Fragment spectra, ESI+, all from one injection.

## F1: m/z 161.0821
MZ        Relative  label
79.030    111       C4H3N2+ loss of C4H6N2
92.050    80        C6H6N+ loss of C2H3N3
93.045    558       C5H5N2+ loss of C3H4N2
94.041    36        C4H4N3+ loss of C4H5N
95.061    185       C5H7N2+ loss of C3H2N2
96.045    212
105.034   248
107.061   42        C6H7N2+ loss of C2H2N2
108.056   65        C5H6N3+ loss of C3H3N
111.056   98
119.062   172
120.056   896       C6H6N3+ loss of C2H3N
121.064   250       C6H7N3+•
134.071   167       C7H8N3+ loss of HCN
136.052   38
161.082   999       precursor
Assignment: The ion is C8H9N4+. RT 24 s.

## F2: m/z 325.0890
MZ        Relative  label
85.029    60        C4H5O2+
104.107   107
150.066   62
184.073   122       C9H12O4+•
192.077   999
193.080   206
194.056   63
194.093   95
325.089   923       precursor
Assignment: The ion is C13H18NaO8+. This ion alone may not settle the call. RT 33 s.

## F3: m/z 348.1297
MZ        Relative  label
85.030    19
86.098    19
167.071   28        C9H11O3+
173.130   37
176.084   123
188.082   108       C10H10N3O+
203.093   122       C10H11N4O+
214.061   129       C11H8N3O2+
216.088   287       C10H10N5O+
217.094   21
231.091   45
259.083   86        C12H11N4O3+ loss of C3H7NO2
277.093   83        C12H13N4O4+ loss of C3H5NO
303.108   457       C14H15N4O4+ loss of CH3NO
304.111   103
348.130   999       precursor
Assignment: [M+H]+ of C15H17N5O5: Kinetin Riboside, OCC1OC(n2cnc3c(NCc4ccco4)ncnc32)C(O)C1O, or an isomer much like it. RT 34 s.
Ranked candidates for C15H17N5O5 [M+H]+: Kinetin Riboside, OCC1OC(n2cnc3c(NCc4ccco4)ncnc32)C(O)C1O: 0.49; CC#Cc1nc(N)c2c(C(N)=O)cn(C3OC(CO)C(O)C3O)c2n1: 0.06; not listed: 0.45

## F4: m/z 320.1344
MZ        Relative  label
85.029    271       C4H5O2+
86.098    49
97.030    69
109.029   617       C6H5O2+
110.033   53
125.024   74        C6H5O3+
127.041   70
141.055   999       C7H9O3+
142.058   87
145.049   105       C6H9O4+
157.052   108       C10H7NO+•
173.131   44
259.115   129
Assignment: C13H22NO8+; most likely C13H18O8 as [M+NH4]+. No structure assigned. Likely class: Organooxygen compounds. RT 34 s.
Ranked candidates for C13H18O8 [M+NH4]+: Methoxybenzenediol + O-Hex, COc1cc(O)ccc1OC1OC(CO)C(O)C(O)C1O: 0.26; COc1cc(O)cc(OC2OC(CO)C(O)C(O)C2O)c1: 0.13; Tachioside, COc1cc(OC2OC(CO)C(O)C(O)C2O)ccc1O: 0.12; COc1ccc(O)c(OC2OC(CO)C(O)C(O)C2O)c1: 0.07; COc1c(O)cccc1OC1OC(CO)C(O)C(O)C1O: 0.06; not listed: 0.36

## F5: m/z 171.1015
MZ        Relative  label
79.055    258       C6H7+ loss of C3H8O3
81.070    405       C6H9+ loss of C3H6O3
83.050    339       C5H7O+ loss of C4H8O2
89.071    570
93.070    235       C7H9+ loss of C2H6O3
95.050    999       C6H7O+ loss of C3H8O2
97.065    419       C6H9O+ loss of C3H6O2
99.046    364
99.081    382       C6H11O+ loss of C3H4O2
109.065   519       C7H9O+ loss of C2H6O2
111.044   551       C6H7O2+ loss of C3H8O
111.081   720       C7H11O+ loss of C2H4O2
125.060   619       C7H9O2+ loss of C2H6O
127.076   316       C7H11O2+ loss of C2H4O
130.967   416
139.039   610
148.977   993
153.091   676       C9H13O2+ loss of H2O
Assignment: C9H15O3+; most likely C9H14O3 as [M+H]+. No structure assigned. RT 37 s.

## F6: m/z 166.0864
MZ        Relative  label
120.081   999       C8H10N+ loss of CH2O2
121.084   105
166.086   41        precursor
Assignment: The ion is C9H12NO2+. RT 37 s.

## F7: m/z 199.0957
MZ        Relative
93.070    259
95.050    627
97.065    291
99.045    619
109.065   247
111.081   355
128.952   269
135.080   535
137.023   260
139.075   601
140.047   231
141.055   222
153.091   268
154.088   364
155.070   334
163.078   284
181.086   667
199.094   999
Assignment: Unassigned. RT 41 s.

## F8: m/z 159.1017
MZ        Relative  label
81.070    94        C6H9+ loss of C2H6O3
88.969    42
90.948    105
95.086    85        C7H11+ loss of CH2O2 + H2O
97.065    999       C6H9O+ loss of C2H6O2
98.069    83
107.951   44
113.060   112       C6H9O2+ loss of C2H6O
113.964   440
123.081   80
125.961   53
128.951   218
131.974   190
135.945   107
141.055   54
141.091   462       C8H13O2+ loss of H2O
146.961   132
153.956   74
Assignment: C8H15O3+; most likely C8H14O3 as [M+H]+. No structure assigned. RT 43 s.

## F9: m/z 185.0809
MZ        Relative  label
81.070    775       C6H9+
95.086    587       C7H11+ loss of C2H2O4
97.065    632       C6H9O+ loss of C3H4O3
98.060    800
99.081    488       C6H11O+ loss of C3H2O3
102.092   477
107.086   477       C8H11+ loss of CH2O4
109.065   999       C7H9O+ loss of C2H4O3
117.980   505
121.065   627       C8H9O+ loss of CH2O2 + H2O
123.081   535
125.060   979       C7H9O2+ loss of C2H4O2
139.075   584       C8H11O2+ loss of CH2O2
141.091   858       C8H13O2+ loss of CO2
153.055   847       C8H9O3+ loss of CH4O
163.940   539
166.086   571
185.080   502       precursor
Assignment: The ion is C9H13O4+. RT 45 s.

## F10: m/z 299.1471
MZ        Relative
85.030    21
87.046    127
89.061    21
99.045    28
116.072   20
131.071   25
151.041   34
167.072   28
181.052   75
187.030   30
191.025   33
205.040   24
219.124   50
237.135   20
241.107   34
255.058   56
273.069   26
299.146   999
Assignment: No annotation. RT 46 s.

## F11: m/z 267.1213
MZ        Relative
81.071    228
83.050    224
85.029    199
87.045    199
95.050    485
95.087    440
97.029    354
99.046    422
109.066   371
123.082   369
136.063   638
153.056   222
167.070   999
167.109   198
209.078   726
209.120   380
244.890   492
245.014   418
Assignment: No confident match or formula. RT 47 s.

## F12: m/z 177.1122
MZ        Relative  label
81.070    67        C6H9+ loss of C2H8O4
91.055    46        C7H7+ loss of CH10O4
95.086    76        C7H11+ loss of CH6O4
97.065    999       C6H9O+ loss of C2H8O3
98.069    83
119.049   179
123.081   107
128.951   59
141.091   746       C8H13O2+ loss of 2 H2O
142.094   77
146.961   51
147.044   49
Assignment: C8H17O4+; most likely C8H16O4 as [M+H]+. No structure assigned. RT 47 s.
Ranked candidates for C8H16O4 [M+H]+: CC(O)C1(O)CCC(O)OC1C (in silico): 0.18; 2,3-Dihydropyrenophorolic acid, CC(O)CCC(O)CCC(=O)O: 0.04; not listed: 0.78

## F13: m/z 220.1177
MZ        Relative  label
85.030    139
91.055    255       C7H7+
95.050    123
97.030    132
97.066    125
109.066   129
121.065   270       C8H9O+ loss of CH9NO4
125.060   267       C7H9O2+ loss of C2H9NO3
129.020   196
133.051   144
139.076   296       C8H11O2+ loss of CH7NO3
143.070   275       C7H11O3+ loss of C2H7NO2
149.062   191
157.050   629       C7H9O4+ loss of C2H9NO
167.071   414       C9H11O3+ loss of 2 H2O + NH3
185.081   999       C9H13O4+ loss of H2O + NH3
186.087   125
203.094   176
Assignment: C9H18NO5+; most likely C9H14O5 as [M+NH4]+. No structure assigned. RT 50 s.

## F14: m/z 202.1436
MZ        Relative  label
81.070    197       C6H9+
86.061    756       C4H8NO+
87.045    370       C4H7O2+
97.065    122       C6H9O+
98.060    149       C5H8NO+
99.044    545       C5H7O2+
109.065   245       C7H9O+ loss of C3H11NO2
116.109   147
125.060   171       C7H9O2+ loss of C3H11NO
127.075   116       C7H11O2+ loss of C3H9NO
139.075   111       C8H11O2+ loss of C2H9NO
141.091   284       C8H13O2+ loss of C2H7NO
167.070   129
169.086   239
184.097   223
184.133   999       C10H18NO2+ loss of H2O
187.096   132
202.144   267       precursor
Assignment: C10H20NO3+; most likely C10H19NO3 as [M+H]+. No structure assigned. RT 52 s.

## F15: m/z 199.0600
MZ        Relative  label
93.070    68
95.050    366       C6H7O+
97.065    66        C6H9O+
99.044    107
109.065   63
123.044   262       C7H7O2+ loss of C2H4O3
128.952   59
135.080   103
139.075   135
140.047   999       C7H8O3+•
141.052   73
153.091   60
155.070   241       C8H11O3+ loss of CO2
163.078   57
164.073   70
181.050   65        C9H9O4+ loss of H2O
181.086   83
199.063   71
Assignment: Level 3: C9H10O5 | [M+H]+ | Syringic acid or isomer | c1c(C(=O)O)cc(OC)c(O)c1OC. RT 54 s.

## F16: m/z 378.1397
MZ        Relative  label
85.029    109       C4H5O2+
95.050    80        C6H7O+
97.030    52
123.044   174       C7H7O2+
140.047   566       C7H8O3+•
141.051   44
155.070   656       C8H11O3+
156.074   88
181.049   128       C9H9O4+
199.060   999       C9H11O5+
200.064   138
219.058   71
Assignment: [M+NH4]+ of C15H20O10: Glucosyringic acid, COc1cc(C(=O)O)cc(OC)c1OC1OC(CO)C(O)C(O)C1O, or an isomer much like it. RT 54 s.
Ranked candidates for C15H20O10 [M+NH4]+: Glucosyringic acid, COc1cc(C(=O)O)cc(OC)c1OC1OC(CO)C(O)C(O)C1O: 0.40; Benzoic acid + 1O, 2MeO, O-Hex, COc1cc(C(=O)OC2OC(CO)C(O)C(O)C2O)cc(OC)c1O: 0.12; not listed: 0.48

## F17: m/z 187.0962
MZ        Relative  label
81.070    640       C6H9+
88.022    183
95.086    230       C7H11+ loss of C2H4O4
97.065    126       C6H9O+ loss of C3H6O3
99.081    581       C6H11O+ loss of C3H4O3
107.086   129       C8H11+ loss of CH4O4
109.065   394       C7H9O+ loss of C2H6O3
111.044   112       C6H7O2+ loss of C3H8O2
118.047   317
123.081   480
125.096   137
127.077   374
128.951   136
141.091   999       C8H13O2+ loss of CH2O2
151.075   219       C9H11O2+ loss of 2 H2O
163.942   199
169.086   279       C9H13O3+ loss of H2O
181.951   136
Assignment: C9H15O4+; most likely C9H14O4 as [M+H]+. No structure assigned. RT 57 s.

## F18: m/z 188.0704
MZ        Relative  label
81.071    76
83.050    48
85.066    57
99.082    47
107.086   82
109.066   73
118.047   166
118.065   208       C8H8N+ loss of C3H2O2
123.082   47
125.096   90
127.076   56
141.093   93
143.107   66
144.081   170       C10H10N+ loss of CO2
146.060   999       C9H8NO+ loss of C2H2O
147.064   115
170.063   80
188.071   277       precursor
Assignment: The ion is C11H10NO2+. RT 60 s.

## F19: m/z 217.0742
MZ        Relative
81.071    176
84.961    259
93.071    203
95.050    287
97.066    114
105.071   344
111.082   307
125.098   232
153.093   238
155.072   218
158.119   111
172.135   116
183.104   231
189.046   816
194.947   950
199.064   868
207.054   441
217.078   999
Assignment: Not annotated. RT 60 s.

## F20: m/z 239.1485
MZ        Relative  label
84.960    159
89.060    999       C4H9O2+
90.064    43
95.050    62        C6H7O+
99.044    62        C5H7O2+
105.034   73        C7H5O+
123.080   45
133.086   460       C6H13O3+
163.075   79
177.112   46        C8H17O4+ loss of C2H6O2
181.050   73
188.060   79
195.123   88        C8H19O5+ loss of C2H4O
198.044   50
216.054   365
234.068   75
239.152   92
Assignment: The ion is C10H23O6+. May be an in-source fragment. RT 65 s.

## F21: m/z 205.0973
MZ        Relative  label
118.065   81        C8H8N+ loss of C3H5NO2
132.081   47        C9H10N+ loss of C2H3NO2
144.081   115       C10H10N+ loss of CH3NO2
146.060   691       C9H8NO+ loss of C2H5NO
147.064   90
159.092   75        C10H11N2+ loss of CH2O2
188.071   999       C11H10NO2+ loss of NH3
189.074   154
Assignment: Level 2: Tryptophan | C11H12N2O2 | [M+H]+ | NC(Cc1c[nH]c2ccccc12)C(=O)O The spectrum does not separate it from O=C(O)CNCc1c[nH]c2ccccc12. RT 69 s.

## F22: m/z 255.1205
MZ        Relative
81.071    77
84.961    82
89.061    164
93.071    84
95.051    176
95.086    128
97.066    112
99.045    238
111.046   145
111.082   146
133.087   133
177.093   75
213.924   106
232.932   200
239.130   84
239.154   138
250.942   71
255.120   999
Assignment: No annotation. RT 73 s.

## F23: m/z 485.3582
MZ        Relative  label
84.081    54        C5H10N+
102.092   856       C5H12NO+
123.118   58        C9H15+
128.109   58
184.170   404       C11H22NO+
202.109   91        C12H14N2O+•
231.996   45
302.199   96
459.778   46
462.246   44
485.359   999       precursor
Assignment: C26H49N2O6+; most likely C26H48N2O6 as [M+H]+. No structure assigned. RT 73 s.
Ranked candidates for C26H48N2O6 [M+H]+: CC1(C)CC(OC(=O)CCC(=O)OC2CC(C)(C)N(CCO)C(C)(C)C2)CC(C)(C)N1CCO: 0.49; CCON1C(C)(C)CC(OC(=O)CCC(=O)OC2CC(C)(C)N(OCC)C(C)(C)C2)CC1(C)C: 0.05; not listed: 0.46

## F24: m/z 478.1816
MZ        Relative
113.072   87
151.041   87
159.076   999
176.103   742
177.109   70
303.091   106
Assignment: No annotation. RT 74 s.

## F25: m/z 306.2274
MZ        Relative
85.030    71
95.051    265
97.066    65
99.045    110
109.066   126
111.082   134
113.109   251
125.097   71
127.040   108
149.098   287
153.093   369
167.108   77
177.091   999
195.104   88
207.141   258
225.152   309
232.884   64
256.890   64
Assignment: Unassigned. RT 79 s.

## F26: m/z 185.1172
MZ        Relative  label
79.055    227       C6H7+
81.070    377       C6H9+
84.960    304
85.065    620       C5H9O+
95.086    351       C7H11+ loss of C3H6O3
97.065    228       C6H9O+ loss of C4H8O2
107.086   999       C8H11+ loss of C2H6O3
109.065   753       C7H9O+ loss of C3H8O2
111.081   257       C7H11O+ loss of C3H6O2
123.081   415
123.945   248
125.060   399       C7H9O2+ loss of C3H8O
125.096   997
149.096   323       C10H13O+ loss of 2 H2O
153.055   469
163.940   408
167.106   560       C10H15O2+ loss of H2O
181.951   331
Assignment: The ion is C10H17O3+. RT 81 s.

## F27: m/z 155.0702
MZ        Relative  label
81.070    570       C6H9+ loss of C2H2O3
83.050    220       C5H7O+ loss of C3H4O2
93.070    295       C7H9+ loss of CH2O3
95.050    767       C6H7O+ loss of C2H4O2
95.086    486
97.065    999       C6H9O+ loss of C2H2O2
99.044    511       C5H7O2+ loss of C3H4O
109.065   519       C7H9O+ loss of CH2O2
109.101   242
111.044   633       C6H7O2+ loss of C2H4O
111.081   286       C7H11O+ loss of CO2
113.964   504
127.076   161       C7H11O2+ loss of CO
131.976   255
137.060   269       C8H9O2+ loss of H2O
137.096   178
139.075   223
155.070   603       precursor
Assignment: The ion is C8H11O3+. RT 85 s.

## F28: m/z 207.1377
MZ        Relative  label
93.071    185
95.050    249       C6H7O+
99.044    207       C5H7O2+
107.087   246
108.081   157
109.065   424       C7H9O+ loss of C6H10O
119.086   198       C9H11+ loss of C4H8O2
121.065   266       C8H9O+ loss of C5H10O
121.101   171       C9H13+ loss of C4H6O2
123.081   260
147.081   185       C10H11O+ loss of C3H8O
149.060   412       C9H9O2+ loss of C4H10
149.096   999       C10H13O+ loss of C3H6O
151.075   349       C9H11O2+ loss of C4H8
173.082   177
177.055   253
184.969   173
207.138   710       precursor
Assignment: C13H19O2+; most likely C13H18O2 as [M+H]+. No structure assigned. RT 87 s.

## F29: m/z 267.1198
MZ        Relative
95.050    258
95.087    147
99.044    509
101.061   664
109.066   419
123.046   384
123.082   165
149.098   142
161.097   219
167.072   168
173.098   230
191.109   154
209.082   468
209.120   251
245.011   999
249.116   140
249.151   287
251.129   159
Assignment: Not annotated. RT 89 s.

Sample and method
Listed for the study as a whole: Homo sapiens, environmental samples
Instrument: Orbitrap (Q-Exactive)
Preparation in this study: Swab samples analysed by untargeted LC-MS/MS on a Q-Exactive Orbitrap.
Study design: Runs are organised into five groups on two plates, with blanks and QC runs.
Sample metadata: material: swab
Repository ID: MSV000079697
